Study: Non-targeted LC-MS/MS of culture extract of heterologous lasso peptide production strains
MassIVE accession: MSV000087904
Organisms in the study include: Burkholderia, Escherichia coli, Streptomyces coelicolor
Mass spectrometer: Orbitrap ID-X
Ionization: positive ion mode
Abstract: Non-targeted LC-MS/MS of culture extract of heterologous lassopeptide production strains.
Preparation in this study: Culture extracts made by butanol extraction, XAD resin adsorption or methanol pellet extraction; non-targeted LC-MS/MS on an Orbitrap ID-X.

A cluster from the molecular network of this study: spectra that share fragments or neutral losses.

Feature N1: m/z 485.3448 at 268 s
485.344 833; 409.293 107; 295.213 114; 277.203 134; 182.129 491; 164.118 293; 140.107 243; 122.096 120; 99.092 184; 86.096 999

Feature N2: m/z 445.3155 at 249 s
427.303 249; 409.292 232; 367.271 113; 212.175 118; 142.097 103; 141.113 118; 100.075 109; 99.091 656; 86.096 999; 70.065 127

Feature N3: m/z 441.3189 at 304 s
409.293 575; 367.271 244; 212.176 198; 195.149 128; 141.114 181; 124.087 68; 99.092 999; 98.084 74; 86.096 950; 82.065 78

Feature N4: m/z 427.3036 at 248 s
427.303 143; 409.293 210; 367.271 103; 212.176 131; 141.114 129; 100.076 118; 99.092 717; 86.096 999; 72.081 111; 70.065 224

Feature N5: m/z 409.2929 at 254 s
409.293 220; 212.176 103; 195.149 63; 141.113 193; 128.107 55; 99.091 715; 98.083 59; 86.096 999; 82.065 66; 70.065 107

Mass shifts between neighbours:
N3 = N4 +CH2 (14.015)
N2 = N4 +H2O (18.012)
N4 = N5 +H2O (18.011)
N1 = N2 +C3H4 (40.029)

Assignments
N4: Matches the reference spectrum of leupeptin. Formula C20H38N6O4, ion [M+H]+, structure O=CC(CCCN=C(N)N)NC(=O)C(CC(C)C)NC(=O)C(CC(C)C)NC(C)=O. A positional isomer or stereoisomer could give the same spectrum.
N3: The ion is C21H41N6O4+. Likely class: Carboxylic acids and derivatives.
N2: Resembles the [M+H]+ spectrum of leupeptin (CC(=O)NC(CC(C)C)C(=O)NC(CC(C)C)C(=O)NC(C=O)CCCN=C(N)N, m/z 427.3027); the precursor differs by +H2O. Ion formula C20H41N6O5+. Most simply water added: a hydrated form, or a less dehydrated ion of the same compound, position undetermined. The link is tentative.
N5: Main product ions: 212.176 C11H22N3O+, 195.149 C11H19N2O+, 141.113 C6H13N4+, 99.091 C5H11N2+, 86.096 C5H12N+, 82.065 C5H8N+. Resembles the [M+H]+ spectrum of leupeptin (CC(=O)NC(CC(C)C)C(=O)NC(CC(C)C)C(=O)NC(C=O)CCCN=C(N)N, m/z 427.3027); the precursor differs by -H2O. Ion formula C20H37N6O3+. Probably water lost: an anhydro form, or an in-source dehydration ion of the same compound; the site is not known. Treat the relationship as a lead only.
N1: Ion C23H45N6O5+, likely [M+H]+ of C23H44N6O5; structure open. Likely class: Carboxylic acids and derivatives.
